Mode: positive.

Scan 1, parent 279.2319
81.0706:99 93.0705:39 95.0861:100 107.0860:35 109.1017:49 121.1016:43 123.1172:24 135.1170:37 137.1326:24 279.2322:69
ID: Composition C18H31O2+; not identified further. Likely class: Fatty Acyls. Eluted at 10.5 min.
Fragment ions: 81.0706 C6H9+ | 93.0705 C7H9+ | 95.0861 C7H11+ | 107.0860 C8H11+ | 109.1017 C8H13+ | 121.1016 C9H13+ | 123.1172 C9H15+ | 135.1170 C10H15+ | 137.1326 C10H17+ | 279.2322 precursor

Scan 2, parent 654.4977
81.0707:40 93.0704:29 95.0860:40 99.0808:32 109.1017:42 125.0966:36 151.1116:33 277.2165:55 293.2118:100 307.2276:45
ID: Ion C37H68NO8+, likely [M+NH4]+ of C37H64O8; structure open. Eluted at 10.5 min.
Fragment ions: 81.0707 C6H9+ | 93.0704 C7H9+ | 95.0860 C7H11+ | 99.0808 C6H11O+ | 109.1017 C8H13+ | 125.0966 C8H13O+ | 151.1116 C10H15O+ | 277.2165 C18H29O2+ | 293.2118 C18H29O3+ | 307.2276 C19H31O3+

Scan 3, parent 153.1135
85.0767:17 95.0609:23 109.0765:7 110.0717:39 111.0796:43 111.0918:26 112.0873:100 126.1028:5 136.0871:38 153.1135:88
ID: Composition C7H13N4+; not identified further. Eluted at 10.8 min.
Fragment ions: 85.0767 C4H9N2+ (C3H4N2 lost) | 95.0609 C5H7N2+ (C2H6N2 lost) | 109.0765 C6H9N2+ (CH4N2 lost) | 110.0717 C5H8N3+ (C2H5N lost) | 111.0918 C6H11N2+ (CH2N2 lost) | 112.0873 C5H10N3+ (C2H3N lost) | 126.1028 C6H12N3+ (HCN lost) | 136.0871 C7H10N3+ (NH3 lost) | 153.1135 precursor

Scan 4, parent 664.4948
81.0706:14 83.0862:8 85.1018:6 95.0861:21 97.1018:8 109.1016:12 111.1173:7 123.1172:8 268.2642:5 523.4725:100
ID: phosphatidylethanolamine; PE 30:0; C35H70NO8P; [M+H]+. Eluted at 10.3 min.
Fragment ions: 81.0706 C6H9+ | 83.0862 C6H11+ | 85.1018 C6H13+ | 95.0861 C7H11+ | 97.1018 C7H13+ | 109.1016 C8H13+ | 111.1173 C8H15+ | 123.1172 C9H15+ | 268.2642 C17H34NO+ | 523.4725 C33H63O4+

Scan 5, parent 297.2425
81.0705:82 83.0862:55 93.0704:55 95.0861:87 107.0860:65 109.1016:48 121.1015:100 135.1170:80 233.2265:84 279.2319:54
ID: Composition C18H33O3+; not identified further. Eluted at 10.0 min.
Fragment ions: 81.0705 C6H9+ | 83.0862 C6H11+ | 93.0704 C7H9+ | 95.0861 C7H11+ | 107.0860 C8H11+ | 109.1016 C8H13+ | 121.1015 C9H13+ | 135.1170 C10H15+ | 233.2265 C17H29+ (CH2O2 + H2O lost) | 279.2319 C18H31O2+ (H2O lost)

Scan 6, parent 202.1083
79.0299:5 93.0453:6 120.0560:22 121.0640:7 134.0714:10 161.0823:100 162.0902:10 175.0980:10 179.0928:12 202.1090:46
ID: Composition C10H12N5+; not identified further. Eluted at 10.8 min.
Fragment ions: 79.0299 C4H3N2+ | 93.0453 C5H5N2+ | 120.0560 C6H6N3+ (C4H6N2 lost) | 134.0714 C7H8N3+ (C3H4N2 lost) | 161.0823 C8H9N4+ (C2H3N lost) | 175.0980 C9H11N4+ (HCN lost) | 202.1090 precursor

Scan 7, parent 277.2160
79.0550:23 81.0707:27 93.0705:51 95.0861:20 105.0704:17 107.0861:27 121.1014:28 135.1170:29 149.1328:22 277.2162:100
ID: Composition C18H29O2+; not identified further. Eluted at 10.1 min.
Fragment ions: 79.0550 C6H7+ | 81.0707 C6H9+ | 93.0705 C7H9+ | 95.0861 C7H11+ | 105.0704 C8H9+ | 107.0861 C8H11+ | 121.1014 C9H13+ | 135.1170 C10H15+ | 149.1328 C11H17+ | 277.2162 precursor

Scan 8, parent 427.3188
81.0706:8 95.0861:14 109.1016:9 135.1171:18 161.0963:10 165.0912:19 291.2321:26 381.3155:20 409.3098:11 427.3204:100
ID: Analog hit: Cholest-4,6-Dien-3-One | CC(C)CCCC(C)C1CCC2C3C=CC4=CC(=O)CCC4(C)C3CCC12C | [M+H]+ | delta +43.9898 | +CO2. That gives C28H42O3 ([M+H]+). The link is tentative. Eluted at 10.4 min.
Fragment ions: 81.0706 C6H9+ | 95.0861 C7H11+ | 109.1016 C8H13+ | 135.1171 C10H15+ | 161.0963 C11H13O+ | 165.0912 C10H13O2+ | 291.2321 C19H31O2+ | 409.3098 C28H41O2+ (H2O lost) | 427.3204 precursor

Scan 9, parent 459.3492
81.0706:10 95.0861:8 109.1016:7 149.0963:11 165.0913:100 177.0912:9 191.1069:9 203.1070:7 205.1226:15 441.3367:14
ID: Composition C29H47O4+; not identified further. Likely class: Prenol lipids. Eluted at 10.4 min.
Fragment ions: 81.0706 C6H9+ | 95.0861 C7H11+ | 109.1016 C8H13+ | 149.0963 C10H13O+ | 165.0913 C10H13O2+ | 177.0912 C11H13O2+ | 191.1069 C12H15O2+ | 203.1070 C13H15O2+ | 205.1226 C13H17O2+ | 441.3367 C29H45O3+ (H2O lost)

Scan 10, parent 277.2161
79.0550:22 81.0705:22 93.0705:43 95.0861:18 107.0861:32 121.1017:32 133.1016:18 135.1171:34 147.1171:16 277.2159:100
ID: Composition C18H29O2+; not identified further. Eluted at 10.2 min.
Fragment ions: 79.0550 C6H7+ | 81.0705 C6H9+ | 93.0705 C7H9+ | 95.0861 C7H11+ | 107.0861 C8H11+ | 121.1017 C9H13+ | 133.1016 C10H13+ | 135.1171 C10H15+ | 147.1171 C11H15+ | 277.2159 precursor

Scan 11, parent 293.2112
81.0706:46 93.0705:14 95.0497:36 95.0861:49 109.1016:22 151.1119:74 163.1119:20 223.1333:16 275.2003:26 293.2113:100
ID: Composition C18H29O3+; not identified further. Eluted at 10.0 min.
Fragment ions: 81.0706 C6H9+ | 93.0705 C7H9+ | 95.0497 C6H7O+ | 95.0861 C7H11+ | 109.1016 C8H13+ | 151.1119 C10H15O+ | 163.1119 C11H15O+ | 223.1333 C13H19O3+ (C5H10 lost) | 275.2003 C18H27O2+ (H2O lost) | 293.2113 precursor

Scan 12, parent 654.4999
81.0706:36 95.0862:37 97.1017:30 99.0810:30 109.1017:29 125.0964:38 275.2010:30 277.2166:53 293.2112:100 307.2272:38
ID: Ion C37H68NO8+, likely [M+NH4]+ of C37H64O8; structure open. Eluted at 10.5 min.
Fragment ions: 81.0706 C6H9+ | 95.0862 C7H11+ | 97.1017 C7H13+ | 99.0810 C6H11O+ | 109.1017 C8H13+ | 125.0964 C8H13O+ | 275.2010 C18H27O2+ | 277.2166 C18H29O2+ | 293.2112 C18H29O3+ | 307.2272 C19H31O3+

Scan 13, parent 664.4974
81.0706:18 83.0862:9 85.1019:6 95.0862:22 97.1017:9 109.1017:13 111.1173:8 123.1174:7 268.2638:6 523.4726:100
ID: Composition C35H71NO8P+; not identified further. Likely class: Glycerophospholipids. Eluted at 10.1 min.
Fragment ions: 81.0706 C6H9+ | 83.0862 C6H11+ | 85.1019 C6H13+ | 95.0862 C7H11+ | 97.1017 C7H13+ | 109.1017 C8H13+ | 111.1173 C8H15+ | 123.1174 C9H15+ | 268.2638 C17H34NO+ | 523.4726 C33H63O4+

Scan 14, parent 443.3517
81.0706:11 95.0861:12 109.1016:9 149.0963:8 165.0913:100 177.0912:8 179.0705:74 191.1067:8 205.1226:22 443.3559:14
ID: Composition C29H47O3+; not identified further. Likely class: Prenol lipids. Eluted at 10.7 min.
Fragment ions: 81.0706 C6H9+ | 95.0861 C7H11+ | 109.1016 C8H13+ | 149.0963 C10H13O+ | 165.0913 C10H13O2+ | 177.0912 C11H13O2+ | 179.0705 C10H11O3+ | 191.1067 C12H15O2+ | 205.1226 C13H17O2+ | 443.3559 precursor

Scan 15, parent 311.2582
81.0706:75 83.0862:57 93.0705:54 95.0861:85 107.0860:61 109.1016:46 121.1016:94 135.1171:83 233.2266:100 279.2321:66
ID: Level 3: related to FA 16:1 methyl ester, with +C2H2O (+42.0106 Da). Likely C19H34O3, observed as [M+H]+. The link is tentative. Eluted at 10.5 min.
Fragment ions: 81.0706 C6H9+ | 83.0862 C6H11+ | 93.0705 C7H9+ | 95.0861 C7H11+ | 107.0860 C8H11+ | 109.1016 C8H13+ | 121.1016 C9H13+ | 135.1171 C10H15+ | 279.2321 C18H31O2+ (CH4O lost)

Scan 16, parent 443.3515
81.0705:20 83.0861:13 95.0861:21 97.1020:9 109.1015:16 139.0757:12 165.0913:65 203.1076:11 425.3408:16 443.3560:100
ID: Composition C29H47O3+; not identified further. Eluted at 10.4 min.
Fragment ions: 81.0705 C6H9+ | 83.0861 C6H11+ | 95.0861 C7H11+ | 97.1020 C7H13+ | 109.1015 C8H13+ | 139.0757 C8H11O2+ | 165.0913 C10H13O2+ | 203.1076 C13H15O2+ | 425.3408 C29H45O2+ (H2O lost) | 443.3560 precursor

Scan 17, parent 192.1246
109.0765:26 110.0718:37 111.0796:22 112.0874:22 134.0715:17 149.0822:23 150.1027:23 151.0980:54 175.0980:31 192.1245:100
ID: Composition C9H14N5+; not identified further. Eluted at 10.8 min.
Fragment ions: 109.0765 C6H9N2+ (C3H5N3 lost) | 110.0718 C5H8N3+ (C4H6N2 lost) | 112.0874 C5H10N3+ (C4H4N2 lost) | 134.0715 C7H8N3+ (C2H6N2 lost) | 149.0822 C7H9N4+ (C2H5N lost) | 150.1027 C8H12N3+ (CH2N2 lost) | 151.0980 C7H11N4+ (C2H3N lost) | 175.0980 C9H11N4+ (NH3 lost) | 192.1245 precursor

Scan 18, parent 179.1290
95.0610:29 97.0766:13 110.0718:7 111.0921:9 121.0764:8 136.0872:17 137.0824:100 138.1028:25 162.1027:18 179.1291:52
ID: Composition C9H15N4+; not identified further. Eluted at 10.8 min.
Fragment ions: 95.0610 C5H7N2+ (C4H8N2 lost) | 97.0766 C5H9N2+ (C4H6N2 lost) | 110.0718 C5H8N3+ (C4H7N lost) | 111.0921 C6H11N2+ (C3H4N2 lost) | 121.0764 C7H9N2+ (C2H6N2 lost) | 136.0872 C7H10N3+ (C2H5N lost) | 137.0824 C6H9N4+ (C3H6 lost) | 138.1028 C7H12N3+ (C2H3N lost) | 162.1027 C9H12N3+ (NH3 lost) | 179.1291 precursor

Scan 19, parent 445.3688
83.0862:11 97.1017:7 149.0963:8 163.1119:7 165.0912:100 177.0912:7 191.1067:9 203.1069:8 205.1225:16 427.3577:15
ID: Composition C29H49O3+; not identified further. Likely class: Prenol lipids. Eluted at 10.6 min.
Fragment ions: 83.0862 C6H11+ | 97.1017 C7H13+ | 149.0963 C10H13O+ | 163.1119 C11H15O+ | 165.0912 C10H13O2+ | 177.0912 C11H13O2+ | 191.1067 C12H15O2+ | 203.1069 C13H15O2+ | 205.1225 C13H17O2+ | 427.3577 C29H47O2+ (H2O lost)

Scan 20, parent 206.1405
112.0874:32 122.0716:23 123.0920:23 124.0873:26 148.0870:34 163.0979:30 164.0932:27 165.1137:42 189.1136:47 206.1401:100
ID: Composition C10H16N5+; not identified further. Eluted at 10.9 min.
Fragment ions: 112.0874 C5H10N3+ (C5H6N2 lost) | 122.0716 C6H8N3+ (C4H8N2 lost) | 123.0920 C7H11N2+ (C3H5N3 lost) | 124.0873 C6H10N3+ (C4H6N2 lost) | 148.0870 C8H10N3+ (C2H6N2 lost) | 163.0979 C8H11N4+ (C2H5N lost) | 164.0932 C7H10N5+ (C3H6 lost) | 165.1137 C8H13N4+ (C2H3N lost) | 189.1136 C10H13N4+ (NH3 lost) | 206.1401 precursor

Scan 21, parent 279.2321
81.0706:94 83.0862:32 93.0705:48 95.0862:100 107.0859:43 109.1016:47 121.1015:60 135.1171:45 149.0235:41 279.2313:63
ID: Composition C18H31O2+; not identified further. Likely class: Fatty Acyls. Possibly formed in the source. Eluted at 10.0 min.
Fragment ions: 81.0706 C6H9+ | 83.0862 C6H11+ | 93.0705 C7H9+ | 95.0862 C7H11+ | 107.0859 C8H11+ | 109.1016 C8H13+ | 121.1015 C9H13+ | 135.1171 C10H15+ | 279.2313 precursor

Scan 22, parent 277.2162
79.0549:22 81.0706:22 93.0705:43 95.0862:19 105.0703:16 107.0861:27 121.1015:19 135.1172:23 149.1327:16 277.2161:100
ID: Composition C18H29O2+; not identified further. Eluted at 10.3 min.
Fragment ions: 79.0549 C6H7+ | 81.0706 C6H9+ | 93.0705 C7H9+ | 95.0862 C7H11+ | 105.0703 C8H9+ | 107.0861 C8H11+ | 121.1015 C9H13+ | 135.1172 C10H15+ | 149.1327 C11H17+ | 277.2161 precursor

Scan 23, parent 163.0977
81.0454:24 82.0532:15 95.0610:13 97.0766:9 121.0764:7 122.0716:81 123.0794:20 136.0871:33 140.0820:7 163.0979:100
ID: Composition C8H11N4+; not identified further. Eluted at 10.8 min.
Fragment ions: 81.0454 C4H5N2+ (C4H6N2 lost) | 95.0610 C5H7N2+ (C3H4N2 lost) | 97.0766 C5H9N2+ (C3H2N2 lost) | 121.0764 C7H9N2+ (CH2N2 lost) | 122.0716 C6H8N3+ (C2H3N lost) | 123.0794 C6H9N3+• | 136.0871 C7H10N3+ (HCN lost) | 163.0979 precursor

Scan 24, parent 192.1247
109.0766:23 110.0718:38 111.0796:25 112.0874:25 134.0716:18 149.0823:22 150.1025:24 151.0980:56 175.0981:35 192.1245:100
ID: Composition C9H14N5+; not identified further. Eluted at 10.9 min.
Fragment ions: 109.0766 C6H9N2+ (C3H5N3 lost) | 110.0718 C5H8N3+ (C4H6N2 lost) | 112.0874 C5H10N3+ (C4H4N2 lost) | 134.0716 C7H8N3+ (C2H6N2 lost) | 149.0823 C7H9N4+ (C2H5N lost) | 150.1025 C8H12N3+ (CH2N2 lost) | 151.0980 C7H11N4+ (C2H3N lost) | 175.0981 C9H11N4+ (NH3 lost) | 192.1245 precursor

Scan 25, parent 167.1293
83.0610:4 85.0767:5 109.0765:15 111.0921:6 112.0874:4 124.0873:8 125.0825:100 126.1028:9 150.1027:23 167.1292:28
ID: Ion C8H15N4+, likely [M+H]+ of C8H14N4; structure open. Eluted at 10.8 min.
Fragment ions: 85.0767 C4H9N2+ (C4H6N2 lost) | 109.0765 C6H9N2+ (C2H6N2 lost) | 111.0921 C6H11N2+ (C2H4N2 lost) | 112.0874 C5H10N3+ (C3H5N lost) | 124.0873 C6H10N3+ (C2H5N lost) | 125.0825 C5H9N4+ (C3H6 lost) | 126.1028 C6H12N3+ (C2H3N lost) | 150.1027 C8H12N3+ (NH3 lost) | 167.1292 precursor

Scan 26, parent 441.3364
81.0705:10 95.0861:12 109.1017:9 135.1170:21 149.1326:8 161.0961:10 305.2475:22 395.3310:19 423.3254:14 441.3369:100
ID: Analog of Cholest-4,6-Dien-3-One (CC(C)CCCC(C)C1CCC2C3C=CC4=CC(=O)CCC4(C)C3CCC12C); mass difference +58.0055, +C2H2O2. So [M+H]+ of C29H44O3. The link is tentative. Eluted at 10.5 min.
Fragment ions: 81.0705 C6H9+ | 95.0861 C7H11+ | 109.1017 C8H13+ | 135.1170 C10H15+ | 149.1326 C11H17+ | 161.0961 C11H13O+ | 305.2475 C20H33O2+ | 423.3254 C29H43O2+ (H2O lost) | 441.3369 precursor

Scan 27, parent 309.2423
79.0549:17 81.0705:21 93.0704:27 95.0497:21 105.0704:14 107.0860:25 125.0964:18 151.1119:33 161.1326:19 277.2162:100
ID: Composition C19H33O3+; not identified further. Likely class: Fatty Acyls. Eluted at 10.3 min.
Fragment ions: 79.0549 C6H7+ | 81.0705 C6H9+ | 93.0704 C7H9+ | 95.0497 C6H7O+ | 105.0704 C8H9+ | 107.0860 C8H11+ | 125.0964 C8H13O+ | 151.1119 C10H15O+ | 161.1326 C12H17+ | 277.2162 C18H29O2+ (CH4O lost)

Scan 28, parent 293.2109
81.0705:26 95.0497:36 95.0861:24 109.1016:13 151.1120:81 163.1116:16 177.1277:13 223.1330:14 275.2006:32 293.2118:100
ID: Composition C18H29O3+; not identified further. Eluted at 9.9 min.
Fragment ions: 81.0705 C6H9+ | 95.0497 C6H7O+ | 95.0861 C7H11+ | 109.1016 C8H13+ | 151.1120 C10H15O+ | 163.1116 C11H15O+ | 177.1277 C12H17O+ | 223.1330 C13H19O3+ (C5H10 lost) | 275.2006 C18H27O2+ (H2O lost) | 293.2118 precursor

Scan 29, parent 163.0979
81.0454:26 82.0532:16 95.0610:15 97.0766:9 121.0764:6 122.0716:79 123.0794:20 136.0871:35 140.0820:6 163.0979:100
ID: Composition C8H11N4+; not identified further. Eluted at 10.9 min.
Fragment ions: 81.0454 C4H5N2+ (C4H6N2 lost) | 95.0610 C5H7N2+ (C3H4N2 lost) | 97.0766 C5H9N2+ (C3H2N2 lost) | 121.0764 C7H9N2+ (CH2N2 lost) | 122.0716 C6H8N3+ (C2H3N lost) | 123.0794 C6H9N3+• | 136.0871 C7H10N3+ (HCN lost) | 163.0979 precursor

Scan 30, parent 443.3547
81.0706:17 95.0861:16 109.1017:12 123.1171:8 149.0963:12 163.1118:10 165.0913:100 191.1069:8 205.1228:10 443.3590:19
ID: Composition C29H47O3+; not identified further. Likely class: Prenol lipids. Eluted at 10.4 min.
Ranked candidates: 13'-carboxy-alpha-tocopherol, Cc1c(C)c2c(c(C)c1O)CCC(C)(CCCC(C)CCCC(C)CCCC(C)C(=O)O)O2 as [M+H-H2O]+, p=9% | CC(C=O)=CCCC(C)CCCC(C)CCCC1(C)CCc2c(C)c(O)c(C)c(C)c2O1 as [M+H]+ (in silico), p=3% | something else, p=88%
Fragment ions: 81.0706 C6H9+ | 95.0861 C7H11+ | 109.1017 C8H13+ | 123.1171 C9H15+ | 149.0963 C10H13O+ | 163.1118 C11H15O+ | 165.0913 C10H13O2+ | 191.1069 C12H15O2+ | 205.1228 C13H17O2+ | 443.3590 precursor

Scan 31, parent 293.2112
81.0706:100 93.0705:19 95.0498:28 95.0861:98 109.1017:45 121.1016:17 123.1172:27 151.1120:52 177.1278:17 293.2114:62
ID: Composition C18H29O3+; not identified further. Eluted at 10.1 min.
Fragment ions: 81.0706 C6H9+ | 93.0705 C7H9+ | 95.0498 C6H7O+ | 95.0861 C7H11+ | 109.1017 C8H13+ | 121.1016 C9H13+ | 123.1172 C9H15+ | 151.1120 C10H15O+ | 177.1278 C12H17O+ | 293.2114 precursor

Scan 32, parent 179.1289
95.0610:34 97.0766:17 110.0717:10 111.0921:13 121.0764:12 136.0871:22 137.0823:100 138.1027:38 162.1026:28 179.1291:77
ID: Composition C9H15N4+; not identified further. Eluted at 10.9 min.
Fragment ions: 95.0610 C5H7N2+ (C4H8N2 lost) | 97.0766 C5H9N2+ (C4H6N2 lost) | 110.0717 C5H8N3+ (C4H7N lost) | 111.0921 C6H11N2+ (C3H4N2 lost) | 121.0764 C7H9N2+ (C2H6N2 lost) | 136.0871 C7H10N3+ (C2H5N lost) | 137.0823 C6H9N4+ (C3H6 lost) | 138.1027 C7H12N3+ (C2H3N lost) | 162.1026 C9H12N3+ (NH3 lost) | 179.1291 precursor

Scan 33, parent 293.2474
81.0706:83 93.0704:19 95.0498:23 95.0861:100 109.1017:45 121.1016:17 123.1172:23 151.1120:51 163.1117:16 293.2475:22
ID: Ion C19H33O2+, likely [M+H]+ of C19H32O2; structure open. Likely class: Fatty Acyls. Eluted at 10.2 min.
Fragment ions: 81.0706 C6H9+ | 93.0704 C7H9+ | 95.0498 C6H7O+ | 95.0861 C7H11+ | 109.1017 C8H13+ | 121.1016 C9H13+ | 123.1172 C9H15+ | 151.1120 C10H15O+ | 163.1117 C11H15O+ | 293.2475 precursor

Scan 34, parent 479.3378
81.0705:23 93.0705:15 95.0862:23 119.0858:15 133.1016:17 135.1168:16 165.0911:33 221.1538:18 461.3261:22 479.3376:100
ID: Formula only (level 4): ion C28H47O6+; adduct uncertain. Eluted at 9.9 min.
Fragment ions: 81.0705 C6H9+ | 93.0705 C7H9+ | 95.0862 C7H11+ | 119.0858 C9H11+ | 133.1016 C10H13+ | 135.1168 C10H15+ | 165.0911 C10H13O2+ | 221.1538 C14H21O2+ | 461.3261 C28H45O5+ (H2O lost) | 479.3376 precursor

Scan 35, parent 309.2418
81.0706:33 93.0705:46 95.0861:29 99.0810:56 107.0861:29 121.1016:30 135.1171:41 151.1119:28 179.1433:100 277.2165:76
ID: Composition C19H33O3+; not identified further. Likely class: Fatty Acyls. Eluted at 10.2 min.
Fragment ions: 81.0706 C6H9+ | 93.0705 C7H9+ | 95.0861 C7H11+ | 99.0810 C6H11O+ | 107.0861 C8H11+ | 121.1016 C9H13+ | 135.1171 C10H15+ | 151.1119 C10H15O+ | 179.1433 C12H19O+ | 277.2165 C18H29O2+ (CH4O lost)

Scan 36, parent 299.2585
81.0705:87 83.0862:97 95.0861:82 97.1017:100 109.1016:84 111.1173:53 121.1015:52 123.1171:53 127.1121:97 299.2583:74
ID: Composition C18H35O3+; not identified further. Eluted at 10.0 min.
Fragment ions: 81.0705 C6H9+ | 83.0862 C6H11+ | 95.0861 C7H11+ | 97.1017 C7H13+ | 109.1016 C8H13+ | 111.1173 C8H15+ | 121.1015 C9H13+ | 123.1171 C9H15+ | 127.1121 C8H15O+ | 299.2583 precursor

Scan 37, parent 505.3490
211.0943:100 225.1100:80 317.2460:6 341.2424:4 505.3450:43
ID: Ion C28H50NaO6+, likely [M+Na]+ of C28H50O6; structure open. This ion alone may not settle the call. Eluted at 10.7 min.
Fragment ions: 211.0943 C9H16NaO4+ | 225.1100 C10H18NaO4+ | 317.2460 C19H34NaO2+

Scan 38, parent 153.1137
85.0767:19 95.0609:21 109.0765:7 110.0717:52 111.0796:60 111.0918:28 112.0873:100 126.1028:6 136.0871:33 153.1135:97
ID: Composition C7H13N4+; not identified further. Eluted at 10.7 min.
Fragment ions: 85.0767 C4H9N2+ (C3H4N2 lost) | 95.0609 C5H7N2+ (C2H6N2 lost) | 109.0765 C6H9N2+ (CH4N2 lost) | 110.0717 C5H8N3+ (C2H5N lost) | 111.0918 C6H11N2+ (CH2N2 lost) | 112.0873 C5H10N3+ (C2H3N lost) | 126.1028 C6H12N3+ (HCN lost) | 136.0871 C7H10N3+ (NH3 lost) | 153.1135 precursor

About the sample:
Species: Mus musculus
MS platform: Q Exactive
Sample: material: feces; method: C18 reverse phase, positive ESI, Q Exactive; health: healthy; extract: methanol-water (4:1)
Study: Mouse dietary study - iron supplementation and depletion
